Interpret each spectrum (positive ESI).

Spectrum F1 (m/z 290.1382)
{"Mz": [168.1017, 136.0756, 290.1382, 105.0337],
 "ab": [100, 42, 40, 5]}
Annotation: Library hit: Norcocaine; C16H19NO4; [M+H]+; COC(=O)C1C2CCC(CC1OC(=O)c1ccccc1)N2. No standard was run, so an isomer is possible. It comes off at 4.1 min.
Peaks: 290.1382 C16H20NO4+ precursor; 168.1017 C9H14NO2+ (piece *C1CC2CCC(N2)C1C(=O)OC); 136.0756 C8H10NO+ (C8H10O3 lost); 105.0337 C7H5O+ benzoyl

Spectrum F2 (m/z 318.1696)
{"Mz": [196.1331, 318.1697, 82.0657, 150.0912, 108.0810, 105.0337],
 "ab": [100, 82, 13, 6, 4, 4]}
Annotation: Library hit: cocaethylene; C18H23NO4; [M+H]+; CCOC(=O)C1C(OC(=O)c2ccccc2)CC2CCC1N2C. A positional isomer or stereoisomer could give the same spectrum. It comes off at 4.6 min.
Peaks: 318.1697 C18H24NO4+ precursor; 196.1331 C11H18NO2+ (piece *C1CC2CCC(C1C(=O)OCC)N2C); 150.0912 C9H12NO+ (C9H12O3 lost); 108.0810 C7H10N+; 105.0337 C7H5O+ benzoyl; 82.0657 C5H8N+

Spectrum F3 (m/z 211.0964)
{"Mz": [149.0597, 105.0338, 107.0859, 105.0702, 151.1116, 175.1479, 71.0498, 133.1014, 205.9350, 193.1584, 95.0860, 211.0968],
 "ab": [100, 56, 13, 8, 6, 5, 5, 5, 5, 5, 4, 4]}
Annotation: C11H15O4+; most likely C11H14O4 as [M+H]+. No structure assigned. Likely class: Benzene and substituted derivatives. It comes off at 5.0 min.
Peaks: 211.0968 C11H15O4+ precursor; 149.0597 C9H9O2+ (C2H6O2 lost); 133.1014 C10H13+ (CH2O4 lost); 107.0859 C8H11+ (C3H4O4 lost); 105.0702 C8H9+ (C3H6O4 lost); 105.0338 C7H5O+ (C4H10O3 lost); 95.0860 C7H11+ (C4H4O4 lost); 71.0498 C4H7O+ (C7H8O3 lost)
Candidates for C11H14O4 [M+H]+, with the chance of each: 2-(2-Hydroxyethoxy)ethyl benzoate, O=C(OCCOCCO)c1ccccc1 37%; something else 63%

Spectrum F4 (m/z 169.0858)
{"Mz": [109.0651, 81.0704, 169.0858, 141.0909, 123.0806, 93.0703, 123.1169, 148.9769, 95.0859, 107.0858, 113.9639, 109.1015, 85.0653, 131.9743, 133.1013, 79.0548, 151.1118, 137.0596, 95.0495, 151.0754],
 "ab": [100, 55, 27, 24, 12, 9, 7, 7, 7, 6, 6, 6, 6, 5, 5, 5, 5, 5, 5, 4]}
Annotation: Ion formula C9H13O3+; adduct and structure open. It comes off at 5.2 min.
Peaks: 169.0858 C9H13O3+ precursor; 151.0754 C9H11O2+ (H2O lost); 141.0909 C8H13O2+ (CO lost); 137.0596 C8H9O2+ (CH4O lost); 123.0806 C8H11O+ (CH2O2 lost); 109.0651 C7H9O+ (C2H4O2 lost); 107.0858 C8H11+ (CH2O3 lost); 95.0859 C7H11+ (C2H2O3 lost); 95.0495 C6H7O+ (C3H6O2 lost); 93.0703 C7H9+ (C2H4O3 lost); 85.0653 C5H9O+ (C4H4O2 lost); 81.0704 C6H9+ (C3H4O3 lost); 79.0548 C6H7+ (C3H6O3 lost)

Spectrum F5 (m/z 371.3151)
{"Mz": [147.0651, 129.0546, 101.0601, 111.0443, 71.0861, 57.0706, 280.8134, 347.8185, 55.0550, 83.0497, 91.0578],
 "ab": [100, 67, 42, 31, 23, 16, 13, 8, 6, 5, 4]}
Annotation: Level 2: Di(2-ethylhexyl) adipate | C22H42O4 | [M+H]+ | CCCCC(CC)COC(=O)CCCCC(=O)OCC(CC)CCCC. Compound class: Lipids and lipid-like molecules / Fatty Acyls. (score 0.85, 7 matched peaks). It comes off at 5.5 min.
Peaks: 147.0651 C6H11O4+; 129.0546 C6H9O3+; 111.0443 C6H7O2+; 101.0601 C5H9O2+; 71.0861 C5H11+; 57.0706 C4H9+ (piece *CCCC); 55.0550 C4H7+

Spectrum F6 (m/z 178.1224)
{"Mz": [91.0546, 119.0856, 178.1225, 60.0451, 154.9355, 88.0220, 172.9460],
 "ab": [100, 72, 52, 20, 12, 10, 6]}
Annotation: C11H16NO+; most likely C11H15NO as [M+H]+. No structure assigned. Likely class: Benzene and substituted derivatives. It comes off at 5.7 min.
Peaks: 178.1225 C11H16NO+ precursor; 119.0856 C9H11+ (C2H5NO lost); 91.0546 C7H7+ (C4H9NO lost); 60.0451 C2H6NO+ (C9H10 lost)
Candidates for C11H15NO [M+H]+, with the chance of each: CC(=O)NC(C)Cc1ccccc1 34%; something else 66%

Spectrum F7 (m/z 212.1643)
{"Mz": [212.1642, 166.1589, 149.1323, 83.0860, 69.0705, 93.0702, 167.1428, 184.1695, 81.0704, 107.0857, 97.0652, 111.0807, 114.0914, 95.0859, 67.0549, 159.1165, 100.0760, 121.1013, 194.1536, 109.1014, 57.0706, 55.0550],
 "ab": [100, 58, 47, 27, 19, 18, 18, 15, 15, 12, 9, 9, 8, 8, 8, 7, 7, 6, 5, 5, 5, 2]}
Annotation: Level 3: related to the [M+H-H2O]+ ion of Dodecanedioic acid, O=C(O)CCCCCCCCCCC(=O)O, with +HN -O (-0.9840 Da). That gives C12H22NO2+. The formula is firmer than the structure. It comes off at 5.8 min.
Peaks: 212.1642 C12H22NO2+ precursor; 167.1428 C11H19O+ (CH3NO lost); 166.1589 C11H20N+ (CH2O2 lost); 159.1165 C12H15+ (2 H2O + NH3 lost); 149.1323 C11H17+ (CH5NO2 lost); 121.1013 C9H13+ (C3H9NO2 lost); 114.0914 C6H12NO+ (C6H10O lost); 111.0807 C7H11O+ (C5H11NO lost); 109.1014 C8H13+ (C4H9NO2 lost); 107.0857 C8H11+ (C4H11NO2 lost); 97.0652 C6H9O+ (C6H13NO lost); 95.0859 C7H11+ (C5H11NO2 lost); 93.0702 C7H9+ (C5H13NO2 lost); 83.0860 C6H11+ (C6H11NO2 lost); 81.0704 C6H9+ (C6H13NO2 lost); 69.0705 C5H9+ (C7H13NO2 lost); 67.0549 C5H7+ (C7H15NO2 lost); 57.0706 C4H9+ (C8H13NO2 lost); 55.0550 C4H7+ (C8H15NO2 lost)

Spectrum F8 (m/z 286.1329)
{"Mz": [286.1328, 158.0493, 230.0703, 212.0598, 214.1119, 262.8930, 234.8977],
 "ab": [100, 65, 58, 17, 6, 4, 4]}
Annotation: C11H20N5O2S+; most likely C11H19N5O2S as [M+H]+. No structure assigned. Likely class: Triazines. It comes off at 5.8 min.
Peaks: 286.1328 C11H20N5O2S+ precursor; 230.0703 C7H12N5O2S+ (C4H8 lost); 214.1119 C8H16N5S+ (C3H4O2 lost); 212.0598 C7H10N5OS+ (C4H10O lost)
Candidates for C11H19N5O2S [M+H]+, with the chance of each: CSc1nc(NCCC(=O)O)nc(NC(C)(C)C)n1 (in silico) 6%; CNc1nc(NC(C)(C)C)nc(SCCC(=O)O)n1 6%; something else 88%

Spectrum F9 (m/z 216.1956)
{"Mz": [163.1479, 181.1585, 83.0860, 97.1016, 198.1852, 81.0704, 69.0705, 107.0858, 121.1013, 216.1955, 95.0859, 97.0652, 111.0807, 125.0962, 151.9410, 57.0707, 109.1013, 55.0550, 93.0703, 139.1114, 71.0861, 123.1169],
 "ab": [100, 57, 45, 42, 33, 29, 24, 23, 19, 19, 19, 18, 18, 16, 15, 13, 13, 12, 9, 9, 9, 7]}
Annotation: Ion formula C12H26NO2+; adduct and structure open. It comes off at 5.9 min.
Peaks: 216.1955 C12H26NO2+ precursor; 198.1852 C12H24NO+ (H2O lost); 181.1585 C12H21O+ (H2O + NH3 lost); 163.1479 C12H19+ (2 H2O + NH3 lost); 139.1114 C9H15O+ (C3H11NO lost); 123.1169 C9H15+ (C3H11NO2 lost); 121.1013 C9H13+ (C3H13NO2 lost); 111.0807 C7H11O+ (C5H15NO lost); 109.1013 C8H13+ (C4H13NO2 lost); 107.0858 C8H11+ (C4H15NO2 lost); 97.1016 C7H13+ (C5H13NO2 lost); 97.0652 C6H9O+ (C6H17NO lost); 95.0859 C7H11+ (C5H15NO2 lost); 93.0703 C7H9+ (C5H17NO2 lost); 83.0860 C6H11+ (C6H15NO2 lost); 81.0704 C6H9+ (C6H17NO2 lost); 71.0861 C5H11+ (C7H15NO2 lost); 69.0705 C5H9+ (C7H17NO2 lost); 57.0707 C4H9+ (C8H17NO2 lost); 55.0550 C4H7+ (C8H19NO2 lost)

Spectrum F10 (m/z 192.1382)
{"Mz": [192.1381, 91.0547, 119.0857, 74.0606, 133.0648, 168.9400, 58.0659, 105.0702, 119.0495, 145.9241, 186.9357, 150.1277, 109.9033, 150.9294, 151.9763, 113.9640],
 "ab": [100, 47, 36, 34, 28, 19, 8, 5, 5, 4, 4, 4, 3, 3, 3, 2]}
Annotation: C12H18NO+; most likely C12H17NO as [M+H]+. No structure assigned. Likely class: Benzene and substituted derivatives. It comes off at 6.0 min.
Peaks: 192.1381 C12H18NO+ precursor; 150.1277 C10H16N+ (C2H2O lost); 133.0648 C9H9O+ (C3H9N lost); 119.0857 C9H11+ (C3H7NO lost); 119.0495 C8H7O+ (C4H11N lost); 105.0702 C8H9+ (C4H9NO lost); 91.0547 C7H7+ (C5H11NO lost); 74.0606 C3H8NO+ (C9H10 lost); 58.0659 C3H8N+ (C9H10O lost)
Candidates for C12H17NO [M+H]+, with the chance of each: N-methyl-N-(1-phenylpropan-2-yl)acetamide, CC(=O)N(C)C(C)Cc1ccccc1 48%; something else 52%

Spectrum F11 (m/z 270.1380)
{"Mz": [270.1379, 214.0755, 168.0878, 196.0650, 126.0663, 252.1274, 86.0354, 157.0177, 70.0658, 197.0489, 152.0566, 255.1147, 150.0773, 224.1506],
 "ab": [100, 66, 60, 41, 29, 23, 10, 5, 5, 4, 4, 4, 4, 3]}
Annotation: C11H20N5OS+; most likely C11H19N5OS as [M+H]+. No structure assigned. Likely class: Triazines. It comes off at 6.2 min.
Peaks: 270.1379 C11H20N5OS+ precursor; 252.1274 C11H18N5S+ (H2O lost); 224.1506 C10H18N5O+ (CH2S lost); 214.0755 C7H12N5OS+ (C4H8 lost); 197.0489 C7H9N4OS+ (C4H11N lost); 196.0650 C7H10N5S+ (C4H10O lost); 168.0878 C6H10N5O+ (C5H10S lost); 157.0177 C4H5N4OS+ (C7H15N lost); 152.0566 C5H6N5O+ (C6H14S lost); 150.0773 C6H8N5+ (C5H12OS lost); 126.0663 C5H8N3O+ (C6H12N2S lost); 70.0658 C4H8N+
Candidates for C11H19N5OS [M+H]+, with the chance of each: CS(=O)c1nc(NC2CC2)nc(NC(C)(C)C)n1 49%; something else 51%

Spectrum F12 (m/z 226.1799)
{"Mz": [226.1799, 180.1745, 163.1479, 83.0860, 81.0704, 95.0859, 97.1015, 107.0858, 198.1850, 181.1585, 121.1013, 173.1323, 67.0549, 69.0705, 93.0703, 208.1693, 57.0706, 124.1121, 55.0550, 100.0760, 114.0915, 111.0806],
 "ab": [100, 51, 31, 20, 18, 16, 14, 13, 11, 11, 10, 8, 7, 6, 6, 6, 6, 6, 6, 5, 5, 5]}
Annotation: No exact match. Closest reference: FA 13:1;O2 ([M+H-H2O]+ 227.1642), shifted by -0.9840 (+HN -O). Ion formula C13H24NO2+. Most simply O replaced by NH (such as acid to amide), position undetermined. Treat the relationship as a lead only. It comes off at 6.4 min.
Peaks: 226.1799 C13H24NO2+ precursor; 181.1585 C12H21O+ (CH3NO lost); 180.1745 C12H22N+ (CH2O2 lost); 163.1479 C12H19+ (CH5NO2 lost); 124.1121 C8H14N+ (C5H10O2 lost); 121.1013 C9H13+ (C4H11NO2 lost); 114.0915 C6H12NO+ (C7H12O lost); 111.0806 C7H11O+ (C6H13NO lost); 107.0858 C8H11+ (C5H13NO2 lost); 100.0760 C5H10NO+ (C8H14O lost); 97.1015 C7H13+ (C6H11NO2 lost); 95.0859 C7H11+ (C6H13NO2 lost); 93.0703 C7H9+ (C6H15NO2 lost); 83.0860 C6H11+ (C7H13NO2 lost); 81.0704 C6H9+ (C7H15NO2 lost); 69.0705 C5H9+ (C8H15NO2 lost); 67.0549 C5H7+ (C8H17NO2 lost); 57.0706 C4H9+ (C9H15NO2 lost); 55.0550 C4H7+ (C9H17NO2 lost)

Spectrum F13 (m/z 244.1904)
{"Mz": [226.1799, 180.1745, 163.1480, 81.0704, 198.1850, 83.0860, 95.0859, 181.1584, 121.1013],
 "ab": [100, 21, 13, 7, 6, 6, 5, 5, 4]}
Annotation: C13H26NO3+; most likely C13H25NO3 as [M+H]+. No structure assigned. Likely class: Fatty Acyls. It comes off at 6.4 min.
Peaks: 226.1799 C13H24NO2+ (H2O lost); 198.1850 C12H24NO+ (CH2O2 lost); 181.1584 C12H21O+ (CH5NO2 lost); 180.1745 C12H22N+ (CH2O2 + H2O lost); 163.1480 C12H19+ (CH7NO3 lost); 121.1013 C9H13+ (C4H13NO3 lost); 95.0859 C7H11+ (C6H15NO3 lost); 83.0860 C6H11+ (C7H15NO3 lost); 81.0704 C6H9+ (C7H17NO3 lost)
Candidates for C13H25NO3 [M+H]+, with the chance of each: 13-amino-13-oxotridecanoic acid, NC(=O)CCCCCCCCCCCC(=O)O (in silico) 21%; something else 79%

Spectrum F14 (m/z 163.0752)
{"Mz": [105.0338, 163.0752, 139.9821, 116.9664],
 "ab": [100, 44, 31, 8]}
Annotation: Ion formula C10H11O2+; adduct and structure open. It comes off at 6.5 min.
Peaks: 163.0752 C10H11O2+ precursor; 105.0338 C7H5O+ (C3H6O lost)
Candidates for C10H10O2 [M+H]+, with the chance of each: Allyl benzoate, C=CCOC(=O)c1ccccc1 48%; Benzoylacetone, CC(=O)CC(=O)c1ccccc1 17%; something else 35%

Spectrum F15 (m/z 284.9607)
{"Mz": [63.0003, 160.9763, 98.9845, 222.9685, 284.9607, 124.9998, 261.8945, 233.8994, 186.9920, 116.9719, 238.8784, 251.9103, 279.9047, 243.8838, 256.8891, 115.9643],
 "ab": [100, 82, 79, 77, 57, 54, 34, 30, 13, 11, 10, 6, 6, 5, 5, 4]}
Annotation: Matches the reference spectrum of Tris(2-chloroethyl) phosphate. Formula C6H12Cl3O4P, ion [M+H]+, structure O=P(OCCCl)(OCCCl)OCCCl. Isomers are not excluded. Belongs to Organic acids and derivatives > Organic phosphoric acids and derivatives. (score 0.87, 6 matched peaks). It comes off at 6.6 min.

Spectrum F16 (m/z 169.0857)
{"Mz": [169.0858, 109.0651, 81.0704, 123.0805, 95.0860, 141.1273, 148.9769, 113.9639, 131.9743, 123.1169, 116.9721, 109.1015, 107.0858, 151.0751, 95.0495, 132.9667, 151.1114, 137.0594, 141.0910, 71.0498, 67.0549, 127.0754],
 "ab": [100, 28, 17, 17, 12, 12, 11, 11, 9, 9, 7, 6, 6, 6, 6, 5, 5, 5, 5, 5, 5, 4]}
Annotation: Ion formula C9H13O3+; adduct and structure open. It comes off at 6.7 min.
Peaks: 169.0858 C9H13O3+ precursor; 151.0751 C9H11O2+ (H2O lost); 141.0910 C8H13O2+ (CO lost); 137.0594 C8H9O2+ (CH4O lost); 127.0754 C7H11O2+ (C2H2O lost); 123.0805 C8H11O+ (CH2O2 lost); 109.0651 C7H9O+ (C2H4O2 lost); 107.0858 C8H11+ (CH2O3 lost); 95.0860 C7H11+ (C2H2O3 lost); 95.0495 C6H7O+ (C3H6O2 lost); 81.0704 C6H9+ (C3H4O3 lost); 71.0498 C4H7O+ (C5H6O2 lost); 67.0549 C5H7+ (C4H6O3 lost)
Candidates for C9H12O3 [M+H]+, with the chance of each: methylhexahydrophthalic anhydride, CC12CCCCC1C(=O)OC2=O 14%; CC12CCC(=O)C1CC(=O)OC2 7%; 8,8-dimethyl-3-oxabicyclo[3.2.1]octane-2,4-dione, CC1(C)C2CCC1C(=O)OC2=O 7%; something else 72%

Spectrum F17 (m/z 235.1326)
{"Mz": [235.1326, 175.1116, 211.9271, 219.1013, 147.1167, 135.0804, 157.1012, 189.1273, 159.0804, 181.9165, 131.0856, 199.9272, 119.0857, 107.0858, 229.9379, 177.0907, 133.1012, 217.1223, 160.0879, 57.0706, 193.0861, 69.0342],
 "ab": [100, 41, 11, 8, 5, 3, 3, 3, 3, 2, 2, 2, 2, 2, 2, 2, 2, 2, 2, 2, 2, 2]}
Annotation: Ion formula C14H19O3+; adduct and structure open. It comes off at 7.1 min.
Peaks: 235.1326 C14H19O3+ precursor; 219.1013 C13H15O3+ (CH4 lost); 217.1223 C14H17O2+ (H2O lost); 193.0861 C11H13O3+ (C3H6 lost); 189.1273 C13H17O+ (CH2O2 lost); 177.0907 C11H13O2+ (C3H6O lost); 175.1116 C12H15O+ (C2H4O2 lost); 159.0804 C11H11O+ (C3H8O2 lost); 157.1012 C12H13+ (C2H6O3 lost); 147.1167 C11H15+ (C3H4O3 lost); 135.0804 C9H11O+ (C5H8O2 lost); 133.1012 C10H13+ (C4H6O3 lost); 131.0856 C10H11+ (C4H8O3 lost); 119.0857 C9H11+ (C5H8O3 lost); 107.0858 C8H11+ (C6H8O3 lost); 69.0342 C4H5O+ (C10H14O2 lost); 57.0706 C4H9+ (C10H10O3 lost)

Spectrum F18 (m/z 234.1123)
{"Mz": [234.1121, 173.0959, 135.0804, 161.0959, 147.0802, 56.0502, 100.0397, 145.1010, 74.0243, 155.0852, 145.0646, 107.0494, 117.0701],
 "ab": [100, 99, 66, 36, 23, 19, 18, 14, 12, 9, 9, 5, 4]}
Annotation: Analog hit: Metaxalone | Cc1cc(C)cc(OCC2CNC(=O)O2)c1 | [M+H]+ | delta +12.0000 | +C. Likely C13H15NO3, observed as [M+H]+. Treat the relationship as a lead only. It comes off at 7.2 min.
Peaks: 234.1121 C13H16NO3+ precursor; 173.0959 C12H13O+ (CH3NO2 lost); 161.0959 C11H13O+ (C2H3NO2 lost); 155.0852 C12H11+ (CH5NO3 lost); 147.0802 C10H11O+ (C3H5NO2 lost); 145.1010 C11H13+ (C2H3NO3 lost); 145.0646 C10H9O+ (C3H7NO2 lost); 135.0804 C9H11O+ (C4H5NO2 lost); 117.0701 C9H9+ (C4H7NO3 lost); 107.0494 C7H7O+ (C6H9NO2 lost); 100.0397 C4H6NO2+ (C9H10O lost); 74.0243 C2H4NO2+ (C11H12O lost); 56.0502 C3H6N+ (C10H10O3 lost)

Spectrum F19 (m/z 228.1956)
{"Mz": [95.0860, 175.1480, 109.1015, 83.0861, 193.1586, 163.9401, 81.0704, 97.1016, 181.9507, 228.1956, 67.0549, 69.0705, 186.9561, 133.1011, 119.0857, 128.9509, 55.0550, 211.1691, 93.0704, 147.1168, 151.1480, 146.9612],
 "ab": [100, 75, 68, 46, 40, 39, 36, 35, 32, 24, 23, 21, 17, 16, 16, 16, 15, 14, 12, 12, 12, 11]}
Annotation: Ion formula C13H26NO2+; adduct and structure open. Likely class: Fatty Acyls. It comes off at 7.3 min.
Peaks: 228.1956 C13H26NO2+ precursor; 211.1691 C13H23O2+ (NH3 lost); 193.1586 C13H21O+ (H2O + NH3 lost); 175.1480 C13H19+ (2 H2O + NH3 lost); 151.1480 C11H19+ (C2H7NO2 lost); 147.1168 C11H15+ (C2H11NO2 lost); 133.1011 C10H13+ (C3H13NO2 lost); 119.0857 C9H11+ (C4H15NO2 lost); 109.1015 C8H13+ (C5H13NO2 lost); 97.1016 C7H13+ (C6H13NO2 lost); 95.0860 C7H11+ (C6H15NO2 lost); 93.0704 C7H9+ (C6H17NO2 lost); 83.0861 C6H11+ (C7H15NO2 lost); 81.0704 C6H9+ (C7H17NO2 lost); 69.0705 C5H9+ (C8H17NO2 lost); 67.0549 C5H7+ (C8H19NO2 lost); 55.0550 C4H7+ (C9H19NO2 lost)

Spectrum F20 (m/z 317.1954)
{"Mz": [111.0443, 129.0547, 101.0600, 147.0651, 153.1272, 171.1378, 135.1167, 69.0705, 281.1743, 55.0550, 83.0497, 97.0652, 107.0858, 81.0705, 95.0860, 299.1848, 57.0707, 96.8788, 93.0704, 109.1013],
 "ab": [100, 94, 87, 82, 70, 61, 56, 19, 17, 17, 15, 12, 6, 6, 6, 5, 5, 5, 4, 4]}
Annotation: Level 3: related to the [M+H]+ ion of 3-hydroxydecanoyl glutamic acid, CCCCCCCC(O)CC(=O)NC(CCC(=O)O)C(=O)O, with +CH -N (-0.9952 Da). So [M+H]+ of C16H28O6. Treat the relationship as a lead only. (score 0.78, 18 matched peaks). It comes off at 7.6 min.
Peaks: 299.1848 C16H27O5+ (H2O lost); 281.1743 C16H25O4+ (2 H2O lost); 153.1272 C10H17O+ (C6H12O5 lost); 147.0651 C6H11O4+ (C10H18O2 lost); 135.1167 C10H15+ (C6H14O6 lost); 129.0547 C6H9O3+ (C10H20O3 lost); 109.1013 C8H13+; 107.0858 C8H11+; 101.0600 C5H9O2+; 97.0652 C6H9O+; 95.0860 C7H11+; 93.0704 C7H9+; 83.0497 C5H7O+; 81.0705 C6H9+; 69.0705 C5H9+; 57.0707 C4H9+; 55.0550 C4H7+

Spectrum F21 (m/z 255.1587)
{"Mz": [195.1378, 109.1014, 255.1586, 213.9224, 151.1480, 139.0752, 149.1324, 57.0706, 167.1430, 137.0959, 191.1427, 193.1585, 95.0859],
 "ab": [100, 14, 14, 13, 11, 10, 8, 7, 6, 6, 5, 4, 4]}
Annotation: C14H23O4+; most likely C14H22O4 as [M+H]+. No structure assigned. It comes off at 7.6 min.
Peaks: 255.1586 C14H23O4+ precursor; 195.1378 C12H19O2+ (C2H4O2 lost); 193.1585 C13H21O+ (CH2O3 lost); 191.1427 C13H19O+ (CH2O2 + H2O lost); 167.1430 C11H19O+ (C3H4O3 lost); 151.1480 C11H19+ (C3H4O4 lost); 149.1324 C11H17+ (C3H6O4 lost); 139.0752 C8H11O2+ (C6H12O2 lost); 137.0959 C9H13O+ (C5H10O3 lost); 109.1014 C8H13+ (C6H10O4 lost); 95.0859 C7H11+ (C7H12O4 lost); 57.0706 C4H9+ (C10H14O4 lost)

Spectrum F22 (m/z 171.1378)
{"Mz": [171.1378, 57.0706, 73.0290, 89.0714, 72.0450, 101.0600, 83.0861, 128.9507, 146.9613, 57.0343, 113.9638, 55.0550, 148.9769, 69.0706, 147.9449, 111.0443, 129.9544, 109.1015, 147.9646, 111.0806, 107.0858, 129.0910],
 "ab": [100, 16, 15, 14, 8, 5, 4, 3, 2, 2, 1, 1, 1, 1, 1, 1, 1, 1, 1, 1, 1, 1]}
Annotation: C10H19O2+; most likely C10H18O2 as [M+H]+. No structure assigned. It comes off at 7.8 min.
Peaks: 171.1378 C10H19O2+ precursor; 129.0910 C7H13O2+ (C3H6 lost); 111.0806 C7H11O+ (C3H8O lost); 109.1015 C8H13+ (C2H6O2 lost); 107.0858 C8H11+ (C2H8O2 lost); 101.0600 C5H9O2+ (C5H10 lost); 83.0861 C6H11+ (C4H8O2 lost); 73.0290 C3H5O2+ (C7H14 lost); 69.0706 C5H9+ (C5H10O2 lost); 57.0706 C4H9+ (C6H10O2 lost); 57.0343 C3H5O+ (C7H14O lost); 55.0550 C4H7+ (C6H12O2 lost)

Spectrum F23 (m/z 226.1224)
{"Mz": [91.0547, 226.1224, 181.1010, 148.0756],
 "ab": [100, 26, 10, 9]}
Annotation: Ion formula C15H16NO+; adduct and structure open. It comes off at 8.0 min.
Peaks: 226.1224 C15H16NO+ precursor; 181.1010 C14H13+ (CH3NO lost); 148.0756 C9H10NO+ (C6H6 lost); 91.0547 C7H7+ (C8H9NO lost)

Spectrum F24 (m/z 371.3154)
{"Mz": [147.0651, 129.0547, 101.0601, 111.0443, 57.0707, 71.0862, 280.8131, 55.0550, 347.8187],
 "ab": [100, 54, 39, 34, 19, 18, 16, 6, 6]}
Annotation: Putatively Di(2-ethylhexyl) adipate (C22H42O4, [M+H]+): CCCCC(CC)COC(=O)CCCCC(=O)OCC(CC)CCCC No standard was run, so an isomer is possible. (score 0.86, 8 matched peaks). It comes off at 8.1 min.
Peaks: 147.0651 C6H11O4+; 129.0547 C6H9O3+; 111.0443 C6H7O2+; 101.0601 C5H9O2+; 71.0862 C5H11+; 57.0707 C4H9+ (piece *CCCC); 55.0550 C4H7+

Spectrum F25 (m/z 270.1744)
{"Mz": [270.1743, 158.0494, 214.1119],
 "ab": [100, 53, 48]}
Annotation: C12H24N5S+; most likely C12H23N5S as [M+H]+. No structure assigned. It comes off at 8.3 min.
Peaks: 270.1743 C12H24N5S+ precursor; 214.1119 C8H16N5S+ (C4H8 lost)
Candidates for C12H23N5S [M+H]+, with the chance of each: CSc1nc(NC(C)(C)C)nc(NC(C)(C)C)n1 45%; something else 55%

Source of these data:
Acquired on: QExactive+
Study design: Interlaboratory ring trial of non-targeted LC-MS/MS of dissolved organic matter (DOM). Seawater DOM extract was mixed with different amounts of Synechococcus algal extract and spiked with standards, and this data set comes from one laboratory. The design supports comparing sample types with differing algal extract proportions.
Run type: blank
Data set: DOM LCMS Interlab Ring Trial - Lab 9
